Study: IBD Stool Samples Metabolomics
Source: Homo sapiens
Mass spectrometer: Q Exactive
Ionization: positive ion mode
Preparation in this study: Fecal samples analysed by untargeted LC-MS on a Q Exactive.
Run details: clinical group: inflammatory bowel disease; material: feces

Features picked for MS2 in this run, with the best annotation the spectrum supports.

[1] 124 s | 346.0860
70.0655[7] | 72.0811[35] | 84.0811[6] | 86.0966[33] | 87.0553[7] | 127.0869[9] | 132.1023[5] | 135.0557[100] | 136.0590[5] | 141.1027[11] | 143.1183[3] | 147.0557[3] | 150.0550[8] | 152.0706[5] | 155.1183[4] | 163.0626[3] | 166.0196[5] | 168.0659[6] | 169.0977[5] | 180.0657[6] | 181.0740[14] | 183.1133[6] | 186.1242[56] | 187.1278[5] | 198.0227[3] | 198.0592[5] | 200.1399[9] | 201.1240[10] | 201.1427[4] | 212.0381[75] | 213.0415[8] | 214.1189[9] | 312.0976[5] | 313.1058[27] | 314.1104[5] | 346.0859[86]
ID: Likely formula C16H15N3O4S ([M+H]+, ion C16H16N3O4S+).
Assigned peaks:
- 70.0655 C4H8N+
- 72.0811 C4H10N+
- 84.0811 C5H10N+
- 87.0553 C3H7N2O+
- 127.0869 C6H11N2O+
- 135.0557 C7H7N2O+
- 150.0550 C8H8NO2+ loss of C8H8N2O2S
- 152.0706 C8H10NO2+ loss of C8H6N2O2S
- 168.0659 C8H10NO3+ loss of C8H6N2OS
- 180.0657 C9H10NO3+ loss of C7H6N2OS
- 181.0740 C9H11NO3+•
- 198.0592 C9H12NO2S+ loss of C7H4N2O2
- 212.0381 C9H10NO3S+ loss of C7H6N2O
- 312.0976 C16H14N3O4+ loss of H2S
- 313.1058 C16H15N3O4+•
- 346.0859 precursor

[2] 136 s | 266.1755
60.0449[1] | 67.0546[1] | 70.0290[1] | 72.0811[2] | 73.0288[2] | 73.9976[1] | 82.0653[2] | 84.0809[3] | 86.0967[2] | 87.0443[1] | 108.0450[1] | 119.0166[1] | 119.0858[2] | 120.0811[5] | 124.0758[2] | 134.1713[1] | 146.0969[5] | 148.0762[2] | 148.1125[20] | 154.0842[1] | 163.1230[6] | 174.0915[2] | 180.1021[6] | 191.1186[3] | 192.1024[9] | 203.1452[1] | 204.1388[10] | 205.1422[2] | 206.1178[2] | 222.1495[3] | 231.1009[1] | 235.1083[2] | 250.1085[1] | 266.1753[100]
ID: Ion formula C15H24NO3+; adduct and structure open.
Assigned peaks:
- 60.0449 C2H6NO+
- 67.0546 C5H7+ loss of C10H17NO3
- 70.0290 C3H4NO+ loss of C12H20O2
- 72.0811 C4H10N+ loss of C11H14O3
- 73.0288 C3H5O2+ loss of C12H19NO
- 82.0653 C5H8N+ loss of C10H16O3
- 84.0809 C5H10N+ loss of C10H14O3
- 86.0967 C5H12N+ loss of C10H12O3
- 87.0443 C4H7O2+ loss of C11H17NO
- 108.0450 C6H6NO+ loss of C9H18O2
- 119.0858 C9H11+ loss of C6H13NO3
- 120.0811 C8H10N+ loss of C7H14O3
- 124.0758 C7H10NO+ loss of C8H14O2
- 146.0969 C10H12N+ loss of C5H12O3
- 148.0762 C9H10NO+ loss of C6H14O2
- 148.1125 C10H14N+ loss of C5H10O3
- 180.1021 C10H14NO2+ loss of C5H10O
- 192.1024 C11H14NO2+ loss of C4H10O
- 204.1388 C13H18NO+ loss of C2H6O2
- 206.1178 C12H16NO2+ loss of C3H8O
- 222.1495 C13H20NO2+ loss of C2H4O
- 266.1753 precursor

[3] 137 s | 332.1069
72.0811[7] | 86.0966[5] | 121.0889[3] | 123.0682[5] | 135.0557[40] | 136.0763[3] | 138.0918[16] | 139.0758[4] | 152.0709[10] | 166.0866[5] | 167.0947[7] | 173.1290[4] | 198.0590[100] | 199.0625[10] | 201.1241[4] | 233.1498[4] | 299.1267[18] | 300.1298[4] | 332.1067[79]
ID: Likely formula C16H17N3O3S ([M+H]+, ion C16H18N3O3S+). Class: Benzimidazoles.
Structure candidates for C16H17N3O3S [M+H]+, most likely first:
- COc1c(CO)cnc(CSc2nc3ccc(O)cc3[nH]2)c1C (in silico) 15%
- COc1c(C)cnc(CSc2nc3ccc(O)cc3[nH]2)c1OC 8%
- other 77%
Assigned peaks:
- 72.0811 C4H10N+
- 86.0966 C5H12N+
- 135.0557 C7H7N2O+ loss of C9H11NO2S
- 138.0918 C8H12NO+ loss of C8H6N2O2S
- 152.0709 C8H10NO2+ loss of C8H8N2OS
- 166.0866 C9H12NO2+ loss of C7H6N2OS
- 198.0590 C9H12NO2S+ loss of C7H6N2O
- 299.1267 C16H17N3O3+•
- 332.1067 precursor

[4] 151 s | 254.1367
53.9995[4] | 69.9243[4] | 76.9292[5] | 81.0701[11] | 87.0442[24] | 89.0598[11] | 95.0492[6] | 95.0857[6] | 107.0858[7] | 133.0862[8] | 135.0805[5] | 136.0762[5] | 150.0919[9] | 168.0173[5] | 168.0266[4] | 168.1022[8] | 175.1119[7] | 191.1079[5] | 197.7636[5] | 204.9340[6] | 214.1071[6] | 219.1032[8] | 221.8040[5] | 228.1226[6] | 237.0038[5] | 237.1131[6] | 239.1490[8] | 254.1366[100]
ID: Likely formula C11H21NO4 ([M+Na]+, ion C11H21NNaO4+). Another ion of the same compound would help confirm this.
Assigned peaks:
- 81.0701 C6H9+ loss of C5H12NNaO4
- 87.0442 C4H7O2+ loss of C7H14NNaO2
- 89.0598 C4H9O2+ loss of C7H12NNaO2
- 95.0492 C6H7O+ loss of C5H14NNaO3
- 95.0857 C7H11+ loss of C4H10NNaO4
- 107.0858 C8H11+ loss of C3H10NNaO4
- 133.0862 C6H13O3+ loss of C5H8NNaO
- 135.0805 C9H11O+ loss of C2H10NNaO3
- 136.0762 C8H10NO+ loss of C3H11NaO3
- 150.0919 C9H12NO+ loss of C2H9NaO3
- 168.0266 C5H7NNaO4+ loss of C6H14
- 168.1022 C9H14NO2+ loss of C2H7NaO2
- 254.1366 precursor

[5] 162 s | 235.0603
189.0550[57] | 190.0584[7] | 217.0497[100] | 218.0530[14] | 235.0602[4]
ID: Likely formula C12H10O5 ([M+H]+, ion C12H11O5+).
Structure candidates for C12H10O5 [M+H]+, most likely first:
- Cc1cc(=O)c2c(CC(=O)O)cc(O)cc2o1 12%
- Anhydrobrazilic Acid, COc1ccc2c(=O)c(CC(=O)O)coc2c1 8%
- 6-acetyl-5,7-dihydroxy-2-methylchromen-4-one, CC(=O)c1c(O)cc2oc(C)cc(=O)c2c1O 4%
- other 76%
Assigned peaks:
- 189.0550 C11H9O3+ loss of CH2O2
- 217.0497 C12H9O4+ loss of H2O
- 235.0602 precursor

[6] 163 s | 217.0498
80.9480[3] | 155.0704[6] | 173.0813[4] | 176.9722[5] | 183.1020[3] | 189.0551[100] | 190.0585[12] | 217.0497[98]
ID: Ion formula C12H9O4+; adduct and structure open. Another ion of the same compound would help confirm this.
Assigned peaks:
- 189.0551 C11H9O3+ loss of CO
- 217.0497 precursor

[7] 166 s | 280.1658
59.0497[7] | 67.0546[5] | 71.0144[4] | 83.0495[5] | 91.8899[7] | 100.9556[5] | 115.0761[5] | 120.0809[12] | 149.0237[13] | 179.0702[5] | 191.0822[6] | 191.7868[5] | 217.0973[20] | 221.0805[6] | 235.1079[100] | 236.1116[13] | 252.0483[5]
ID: Likely formula C14H18N2O3 ([M+NH4]+, ion C14H22N3O3+).
Assigned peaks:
- 59.0497 C3H7O+
- 67.0546 C5H7+
- 83.0495 C5H7O+ loss of C9H15N3O2
- 115.0761 C6H11O2+ loss of C8H11N3O
- 120.0809 C8H10N+ loss of C6H12N2O3
- 149.0237 C8H5O3+ loss of C6H17N3
- 179.0702 C10H11O3+ loss of C4H11N3
- 191.0822 C10H11N2O2+ loss of C4H11NO
- 217.0973 C12H13N2O2+ loss of C2H9NO
- 235.1079 C12H15N2O3+ loss of C2H7N

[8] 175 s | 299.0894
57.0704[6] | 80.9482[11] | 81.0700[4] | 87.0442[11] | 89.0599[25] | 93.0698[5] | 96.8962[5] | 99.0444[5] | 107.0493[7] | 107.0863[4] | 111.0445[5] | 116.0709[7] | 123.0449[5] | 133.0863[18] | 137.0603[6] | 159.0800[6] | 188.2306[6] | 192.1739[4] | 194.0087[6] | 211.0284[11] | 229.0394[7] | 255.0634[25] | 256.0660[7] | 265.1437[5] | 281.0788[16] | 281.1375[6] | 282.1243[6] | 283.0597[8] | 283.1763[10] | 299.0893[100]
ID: Likely formula C15H16O5 ([M+Na]+, ion C15H16NaO5+). Another ion of the same compound would help confirm this.
Assigned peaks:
- 57.0704 C4H9+
- 81.0700 C6H9+
- 87.0442 C4H7O2+
- 89.0599 C4H9O2+
- 93.0698 C7H9+
- 99.0444 C5H7O2+
- 107.0493 C7H7O+ loss of C8H9NaO4
- 107.0863 C8H11+ loss of C7H5NaO5
- 111.0445 C6H7O2+ loss of C9H9NaO3
- 123.0449 C7H7O2+ loss of C8H9NaO3
- 137.0603 C8H9O2+ loss of C7H7NaO3
- 159.0800 C11H11O+ loss of C4H5NaO4
- 255.0634 C13H12NaO4+ loss of C2H4O
- 281.0788 C15H14NaO4+ loss of H2O
- 299.0893 precursor

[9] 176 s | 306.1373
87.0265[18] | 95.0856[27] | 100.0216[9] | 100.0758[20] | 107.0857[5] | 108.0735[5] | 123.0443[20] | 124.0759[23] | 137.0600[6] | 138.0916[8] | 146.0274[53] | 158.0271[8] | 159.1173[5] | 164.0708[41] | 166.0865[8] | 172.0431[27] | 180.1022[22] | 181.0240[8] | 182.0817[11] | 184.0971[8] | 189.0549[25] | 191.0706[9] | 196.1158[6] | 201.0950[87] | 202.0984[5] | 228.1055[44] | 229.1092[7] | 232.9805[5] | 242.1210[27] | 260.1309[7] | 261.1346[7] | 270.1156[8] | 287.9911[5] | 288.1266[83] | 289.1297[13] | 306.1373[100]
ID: Likely formula C13H23NO5S ([M+H]+, ion C13H24NO5S+). Class: Carboxylic acids and derivatives.
Assigned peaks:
- 87.0265 C4H7S+
- 95.0856 C7H11+
- 100.0216 C4H6NS+
- 100.0758 C5H10NO+
- 107.0857 C8H11+ loss of C5H13NO5S
- 123.0443 C7H7O2+ loss of C6H17NO3S
- 124.0759 C7H10NO+ loss of C6H14O4S
- 137.0600 C8H9O2+ loss of C5H15NO3S
- 138.0916 C8H12NO+ loss of C5H12O4S
- 146.0274 C5H8NO2S+ loss of C8H16O3
- 158.0271 C6H8NO2S+ loss of C7H16O3
- 159.1173 C12H15+ loss of CH9NO5S
- 164.0708 C9H10NO2+ loss of C4H14O3S
- 166.0865 C9H12NO2+ loss of C4H12O3S
- 172.0431 C7H10NO2S+ loss of C6H14O3
- 180.1022 C10H14NO2+ loss of C3H10O3S
- 182.0817 C9H12NO3+ loss of C4H12O2S
- 184.0971 C9H14NO3+ loss of C4H10O2S
- 191.0706 C11H11O3+ loss of C2H13NO2S
- 196.1158 C11H18NS+ loss of C2H6O5
- 201.0950 C10H17O2S+ loss of C3H7NO3
- 228.1055 C11H18NO2S+ loss of C2H6O3
- 242.1210 C12H20NO2S+ loss of CH2O2 + H2O
- 270.1156 C13H20NO3S+ loss of 2 H2O
- 288.1266 C13H22NO4S+ loss of H2O
- 306.1373 precursor

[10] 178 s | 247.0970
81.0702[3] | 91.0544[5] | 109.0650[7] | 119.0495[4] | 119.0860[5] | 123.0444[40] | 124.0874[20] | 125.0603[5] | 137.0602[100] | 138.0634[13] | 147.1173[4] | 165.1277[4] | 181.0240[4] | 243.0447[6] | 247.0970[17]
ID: Likely formula C14H14O4 ([M+H]+, ion C14H15O4+).
Structure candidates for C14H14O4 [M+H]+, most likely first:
- 5-[2-(3,5-dihydroxyphenyl)ethyl]benzene-1,3-diol, Oc1cc(O)cc(CCc2cc(O)cc(O)c2)c1 14%
- 4-[2-(3,5-dihydroxyphenyl)ethyl]benzene-1,3-diol, Oc1cc(O)cc(CCc2ccc(O)cc2O)c1 10%
- Oc1cc(O)cc(CCc2ccc(O)c(O)c2)c1 8%
- other 68%
Assigned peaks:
- 91.0544 C7H7+ loss of C7H8O4
- 109.0650 C7H9O+ loss of C7H6O3
- 119.0495 C8H7O+ loss of C6H8O3
- 119.0860 C9H11+ loss of C5H4O4
- 123.0444 C7H7O2+ loss of C7H8O2
- 125.0603 C7H9O2+ loss of C7H6O2
- 137.0602 C8H9O2+ loss of C6H6O2
- 147.1173 C11H15+ loss of C3O4
- 247.0970 precursor

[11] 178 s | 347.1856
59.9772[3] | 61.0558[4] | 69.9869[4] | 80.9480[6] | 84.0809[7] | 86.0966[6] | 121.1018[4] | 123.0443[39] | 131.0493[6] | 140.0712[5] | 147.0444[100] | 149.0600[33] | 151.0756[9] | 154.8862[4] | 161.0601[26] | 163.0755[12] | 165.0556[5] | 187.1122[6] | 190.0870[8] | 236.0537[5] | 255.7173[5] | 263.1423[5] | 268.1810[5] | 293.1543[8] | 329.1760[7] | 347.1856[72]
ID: Ion formula C20H27O5+; adduct and structure open.
Assigned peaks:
- 121.1018 C9H13+
- 123.0443 C7H7O2+
- 131.0493 C9H7O+
- 147.0444 C9H7O2+
- 149.0600 C9H9O2+ loss of C11H18O3
- 151.0756 C9H11O2+ loss of C11H16O3
- 161.0601 C10H9O2+ loss of C10H18O3
- 163.0755 C10H11O2+ loss of C10H16O3
- 165.0556 C9H9O3+ loss of C11H18O2
- 187.1122 C13H15O+ loss of C7H12O4
- 293.1543 C20H21O2+ loss of 3 H2O
- 329.1760 C20H25O4+ loss of H2O
- 347.1856 precursor

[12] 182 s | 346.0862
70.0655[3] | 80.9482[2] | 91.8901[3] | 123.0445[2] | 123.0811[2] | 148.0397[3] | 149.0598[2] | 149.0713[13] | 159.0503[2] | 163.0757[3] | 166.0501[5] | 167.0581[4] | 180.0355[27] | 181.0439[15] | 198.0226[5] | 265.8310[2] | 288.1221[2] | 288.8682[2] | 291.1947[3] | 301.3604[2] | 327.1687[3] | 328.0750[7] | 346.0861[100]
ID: Likely formula C16H15N3O4S ([M+H]+, ion C16H16N3O4S+).
Structure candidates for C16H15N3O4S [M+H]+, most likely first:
- COc1ccc2nc(SCc3[nH]cc(C(=O)O)c(=O)c3C)[nH]c2c1 (in silico) 12%
- COc1ccc2nc(SCc3[nH]cc(C)c(=O)c3C(=O)O)[nH]c2c1 (in silico) 5%
- other 83%
Assigned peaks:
- 70.0655 C4H8N+
- 123.0445 C7H7O2+
- 123.0811 C8H11O+
- 148.0397 C8H6NO2+ loss of C8H10N2O2S
- 149.0598 C9H9O2+ loss of C7H7N3O2S
- 149.0713 C8H9N2O+ loss of C8H7NO3S
- 163.0757 C10H11O2+ loss of C6H5N3O2S
- 166.0501 C8H8NO3+ loss of C8H8N2OS
- 167.0581 C8H9NO3+•
- 180.0355 C8H8N2OS+•
- 181.0439 C8H9N2OS+ loss of C8H7NO3
- 198.0226 C8H8NO3S+ loss of C8H8N2O
- 328.0750 C16H14N3O3S+ loss of H2O
- 346.0861 precursor

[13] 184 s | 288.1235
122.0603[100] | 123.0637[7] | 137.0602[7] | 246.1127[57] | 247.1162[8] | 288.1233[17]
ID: Ion formula C16H18NO4+; adduct and structure open. Class: Stilbenes.
Assigned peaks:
- 122.0603 C7H8NO+ loss of C9H10O3
- 137.0602 C8H9O2+ loss of C8H9NO2
- 246.1127 C14H16NO3+ loss of C2H2O
- 288.1233 precursor

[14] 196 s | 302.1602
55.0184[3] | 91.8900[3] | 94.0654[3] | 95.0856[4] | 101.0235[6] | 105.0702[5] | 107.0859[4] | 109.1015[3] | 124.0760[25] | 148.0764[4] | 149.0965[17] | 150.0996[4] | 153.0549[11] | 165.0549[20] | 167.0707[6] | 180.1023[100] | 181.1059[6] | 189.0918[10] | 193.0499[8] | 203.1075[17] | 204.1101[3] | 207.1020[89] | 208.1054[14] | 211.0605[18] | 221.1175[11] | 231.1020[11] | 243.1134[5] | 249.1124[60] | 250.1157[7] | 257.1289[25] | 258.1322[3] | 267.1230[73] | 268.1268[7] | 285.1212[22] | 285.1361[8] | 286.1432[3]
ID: Ion formula C14H24NO6+; adduct and structure open.
Assigned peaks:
- 95.0856 C7H11+
- 101.0235 C4H5O3+
- 105.0702 C8H9+ loss of C6H15NO6
- 149.0965 C10H13O+ loss of C4H11NO5
- 153.0549 C8H9O3+ loss of C6H15NO3
- 165.0549 C9H9O3+ loss of C5H15NO3
- 167.0707 C9H11O3+ loss of C5H13NO3
- 180.1023 C10H14NO2+ loss of C4H10O4
- 189.0918 C12H13O2+ loss of C2H11NO4
- 203.1075 C13H15O2+ loss of CH9NO4
- 207.1020 C12H15O3+ loss of C2H9NO3
- 221.1175 C13H17O3+ loss of CH7NO3
- 231.1020 C14H15O3+ loss of H9NO3
- 249.1124 C14H17O4+ loss of 2 H2O + NH3
- 267.1230 C14H19O5+ loss of H2O + NH3

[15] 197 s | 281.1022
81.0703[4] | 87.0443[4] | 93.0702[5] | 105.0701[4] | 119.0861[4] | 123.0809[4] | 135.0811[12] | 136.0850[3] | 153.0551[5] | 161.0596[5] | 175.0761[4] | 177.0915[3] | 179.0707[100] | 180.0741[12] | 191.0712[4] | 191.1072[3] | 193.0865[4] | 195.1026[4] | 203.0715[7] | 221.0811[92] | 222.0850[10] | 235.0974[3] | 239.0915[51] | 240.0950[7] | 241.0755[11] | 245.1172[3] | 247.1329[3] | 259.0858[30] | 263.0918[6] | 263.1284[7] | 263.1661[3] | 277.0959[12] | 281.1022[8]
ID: Likely formula C14H16O6 ([M+H]+, ion C14H17O6+).
Assigned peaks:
- 81.0703 C6H9+
- 93.0702 C7H9+ loss of C7H8O6
- 135.0811 C9H11O+ loss of C5H6O5
- 153.0551 C8H9O3+ loss of C6H8O3
- 161.0596 C10H9O2+ loss of C4H8O4
- 179.0707 C10H11O3+ loss of C4H6O3
- 191.0712 C11H11O3+ loss of C3H6O3
- 203.0715 C12H11O3+ loss of C2H6O3
- 221.0811 C12H13O4+ loss of C2H4O2
- 239.0915 C12H15O5+ loss of C2H2O
- 263.0918 C14H15O5+ loss of H2O
- 281.1022 precursor

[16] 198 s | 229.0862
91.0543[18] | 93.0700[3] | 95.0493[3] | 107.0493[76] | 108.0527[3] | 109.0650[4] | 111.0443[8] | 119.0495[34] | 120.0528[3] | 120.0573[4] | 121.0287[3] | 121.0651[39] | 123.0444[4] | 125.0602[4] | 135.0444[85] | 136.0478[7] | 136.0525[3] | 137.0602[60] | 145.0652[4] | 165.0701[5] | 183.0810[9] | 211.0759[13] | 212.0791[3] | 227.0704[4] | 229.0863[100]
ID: Likely formula C14H12O3 ([M+H]+, ion C14H13O3+).
Structure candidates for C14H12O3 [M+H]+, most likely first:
- Resveratrol, Oc1ccc(C=Cc2cc(O)cc(O)c2)cc1 10%
- 4-[(E)-2-(4-hydroxyphenyl)ethenyl]benzene-1,2-diol, Oc1ccc(C=Cc2ccc(O)c(O)c2)cc1 9%
- 4-(2,3-dihydro-1,4-benzodioxin-3-yl)phenol, Oc1ccc(C2COc3ccccc3O2)cc1 5%
- other 76%
Assigned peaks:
- 91.0543 C7H7+ loss of C7H6O3
- 107.0493 C7H7O+ loss of C7H6O2
- 109.0650 C7H9O+ loss of C7H4O2
- 111.0443 C6H7O2+ loss of C8H6O
- 119.0495 C8H7O+ loss of C6H6O2
- 121.0651 C8H9O+ loss of C6H4O2
- 123.0444 C7H7O2+ loss of C7H6O
- 125.0602 C7H9O2+ loss of C7H4O
- 135.0444 C8H7O2+ loss of C6H6O
- 137.0602 C8H9O2+ loss of C6H4O
- 145.0652 C10H9O+ loss of C4H4O2
- 165.0701 C13H9+ loss of CH2O2 + H2O
- 183.0810 C13H11O+ loss of CH2O2
- 211.0759 C14H11O2+ loss of H2O
- 229.0863 precursor

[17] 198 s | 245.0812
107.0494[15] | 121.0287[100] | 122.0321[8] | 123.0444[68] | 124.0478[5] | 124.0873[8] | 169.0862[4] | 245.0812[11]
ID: Ion formula C14H13O4+; adduct and structure open.
Assigned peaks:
- 107.0494 C7H7O+ loss of C7H6O3
- 121.0287 C7H5O2+ loss of C7H8O2
- 123.0444 C7H7O2+ loss of C7H6O2
- 245.0812 precursor

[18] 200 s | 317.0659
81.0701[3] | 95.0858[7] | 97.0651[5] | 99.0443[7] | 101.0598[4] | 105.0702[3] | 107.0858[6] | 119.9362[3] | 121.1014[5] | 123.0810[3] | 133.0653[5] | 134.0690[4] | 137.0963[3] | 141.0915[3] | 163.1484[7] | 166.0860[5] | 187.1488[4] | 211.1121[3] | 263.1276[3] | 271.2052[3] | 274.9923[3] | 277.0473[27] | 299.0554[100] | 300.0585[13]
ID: Ion formula C16H13O7+; adduct and structure open.
Assigned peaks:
- 99.0443 C5H7O2+
- 133.0653 C9H9O+ loss of C7H4O6
- 299.0554 C16H11O6+ loss of H2O
